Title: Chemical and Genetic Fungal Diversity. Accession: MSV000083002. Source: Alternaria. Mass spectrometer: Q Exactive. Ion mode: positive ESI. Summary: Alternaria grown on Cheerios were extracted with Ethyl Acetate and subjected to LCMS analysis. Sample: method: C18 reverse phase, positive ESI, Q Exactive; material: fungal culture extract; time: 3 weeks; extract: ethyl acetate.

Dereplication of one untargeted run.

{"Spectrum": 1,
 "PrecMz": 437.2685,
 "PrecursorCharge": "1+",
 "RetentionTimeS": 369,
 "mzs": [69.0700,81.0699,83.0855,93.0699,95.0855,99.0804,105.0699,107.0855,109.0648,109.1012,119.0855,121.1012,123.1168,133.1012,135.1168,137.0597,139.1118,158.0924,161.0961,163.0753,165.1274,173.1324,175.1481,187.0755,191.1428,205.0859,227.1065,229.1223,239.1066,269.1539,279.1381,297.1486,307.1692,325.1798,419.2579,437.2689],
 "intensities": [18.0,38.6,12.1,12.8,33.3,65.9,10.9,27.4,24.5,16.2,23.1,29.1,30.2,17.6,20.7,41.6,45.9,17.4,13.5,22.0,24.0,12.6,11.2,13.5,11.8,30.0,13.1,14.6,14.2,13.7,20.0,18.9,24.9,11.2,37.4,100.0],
 "label": ["C5H9+","C6H9+","C6H11+","C7H9+","C7H11+","C6H11O+","C8H9+","C8H11+","C7H9O+","C8H13+","C9H11+","","C9H15+","C10H13+","C10H15+","C8H9O2+","C9H15O+","","C11H13O+","C10H11O2+","C11H17O+","C13H17+","C13H19+","C12H11O2+","C13H19O+","C12H13O3+","C15H15O2+","C15H17O2+","C16H15O2+ loss of C12H22O2","C18H21O2+ loss of C10H16O2","C19H19O2+ loss of C9H18O2","C19H21O3+ loss of C9H16O","C21H23O2+ loss of C7H14O2","C21H25O3+ loss of C7H12O","C28H35O3+ loss of H2O","precursor"]}
Interpretation: Precursor ion composition C28H37O4+; no structure assigned.

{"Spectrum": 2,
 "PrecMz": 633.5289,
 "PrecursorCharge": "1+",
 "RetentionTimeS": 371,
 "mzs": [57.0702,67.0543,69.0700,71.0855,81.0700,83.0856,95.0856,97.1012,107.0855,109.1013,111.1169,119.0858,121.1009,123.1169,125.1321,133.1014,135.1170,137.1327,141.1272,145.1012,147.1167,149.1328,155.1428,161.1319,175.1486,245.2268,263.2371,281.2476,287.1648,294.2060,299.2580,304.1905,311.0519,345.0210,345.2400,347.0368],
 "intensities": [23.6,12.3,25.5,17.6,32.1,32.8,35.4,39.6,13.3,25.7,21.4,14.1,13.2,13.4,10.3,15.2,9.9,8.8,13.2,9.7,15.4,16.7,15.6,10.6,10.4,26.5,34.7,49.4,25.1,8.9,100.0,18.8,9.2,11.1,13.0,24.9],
 "label": ["C4H9+","C5H7+","C5H9+","C5H11+","C6H9+","C6H11+","C7H11+","C7H13+","C8H11+","C8H13+","C8H15+","C9H11+","","C9H15+","C9H17+","C10H13+","C10H15+","C10H17+","C9H17O+","C11H13+","C11H15+","C11H17+","C10H19O+","C12H17+","C13H19+","C18H29+","C18H31O+","C18H33O2+","","","C18H35O3+","","","","",""]}
Interpretation: Ion formula C36H73O8+; adduct and structure open. Likely class: Fatty Acyls.

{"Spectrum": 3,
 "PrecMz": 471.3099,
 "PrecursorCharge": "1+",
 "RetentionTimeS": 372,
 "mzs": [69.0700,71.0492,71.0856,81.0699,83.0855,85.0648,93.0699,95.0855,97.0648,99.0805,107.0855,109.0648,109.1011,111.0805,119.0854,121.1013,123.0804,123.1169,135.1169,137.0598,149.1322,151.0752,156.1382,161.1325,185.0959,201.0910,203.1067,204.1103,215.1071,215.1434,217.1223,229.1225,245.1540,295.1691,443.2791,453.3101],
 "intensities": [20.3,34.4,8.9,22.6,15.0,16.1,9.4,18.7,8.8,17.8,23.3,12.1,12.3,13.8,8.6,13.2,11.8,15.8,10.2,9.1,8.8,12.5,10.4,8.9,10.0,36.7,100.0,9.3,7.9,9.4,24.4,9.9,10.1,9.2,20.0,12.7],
 "label": ["C5H9+","C4H7O+","C5H11+","C6H9+","C6H11+","C5H9O+","C7H9+","C7H11+","C6H9O+","C6H11O+","C8H11+","C7H9O+","C8H13+","C7H11O+","C9H11+","","C8H11O+","C9H15+","C10H15+","C8H9O2+","C11H17+","C9H11O2+","","C12H17+","C13H13O+","C13H13O2+","C13H15O2+","","C14H15O2+","C15H19O+","C14H17O2+","C15H17O2+","C16H21O2+","C20H23O2+ loss of C9H20O3","C27H39O5+ loss of C2H4",""]}
Interpretation: Ion formula C29H43O5+; adduct and structure open.

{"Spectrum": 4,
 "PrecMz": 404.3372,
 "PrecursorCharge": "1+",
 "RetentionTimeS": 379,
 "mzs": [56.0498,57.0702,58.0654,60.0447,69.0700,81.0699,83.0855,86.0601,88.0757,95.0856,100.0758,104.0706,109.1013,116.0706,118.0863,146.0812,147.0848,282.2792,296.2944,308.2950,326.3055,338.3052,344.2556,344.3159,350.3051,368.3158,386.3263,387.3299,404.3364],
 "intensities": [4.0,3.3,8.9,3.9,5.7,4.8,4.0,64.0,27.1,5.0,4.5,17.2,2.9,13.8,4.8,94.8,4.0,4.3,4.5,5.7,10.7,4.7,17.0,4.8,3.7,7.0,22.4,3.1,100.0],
 "label": ["C3H6N+","","C3H8N+","C2H6NO+","C5H9+","C6H9+","C6H11+","C4H8NO+","C4H10NO+","C7H11+","C5H10NO+","C4H10NO2+","","C5H10NO2+","C5H12NO2+","C6H12NO3+","","C18H36NO+ loss of C4H10O4","C19H38NO+ loss of C3H8O4","C20H38NO+ loss of C2H8O4","C20H40NO2+ loss of C2H6O3","C21H40NO2+ loss of CH6O3","","C20H42NO3+ loss of C2H4O2","","C22H42NO3+ loss of 2 H2O","C22H44NO4+ loss of H2O","","precursor"]}
Interpretation: Ion formula C22H46NO5+; adduct and structure open.

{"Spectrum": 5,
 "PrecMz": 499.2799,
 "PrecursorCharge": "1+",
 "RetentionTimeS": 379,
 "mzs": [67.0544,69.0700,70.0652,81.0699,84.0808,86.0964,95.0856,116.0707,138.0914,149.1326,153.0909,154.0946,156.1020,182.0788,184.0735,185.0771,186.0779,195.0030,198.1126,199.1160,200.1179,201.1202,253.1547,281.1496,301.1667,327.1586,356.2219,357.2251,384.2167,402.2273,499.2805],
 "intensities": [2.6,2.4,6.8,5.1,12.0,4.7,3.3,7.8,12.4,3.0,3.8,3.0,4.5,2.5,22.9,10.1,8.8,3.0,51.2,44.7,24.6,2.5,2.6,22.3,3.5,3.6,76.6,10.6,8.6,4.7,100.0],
 "label": ["","","C4H8N+","C6H9+","C5H10N+","C5H12N+","C7H11+","C5H10NO2+","C8H12NO+","","C9H13O2+","","C8H14NO2+","","C9H12O4+•","","C11H10N2O+•","","C10H16NO3+","","","","","C14H21N2O4+","","C20H23O4+ loss of C8H16N2O2","C22H30NO3+ loss of C6H9NO3","","C23H30NO4+ loss of C5H9NO2","C23H32NO5+ loss of C5H7NO","precursor"]}
Interpretation: C28H39N2O6+; most likely C28H38N2O6 as [M+H]+. No structure assigned. Likely class: Carboxylic acids and derivatives.
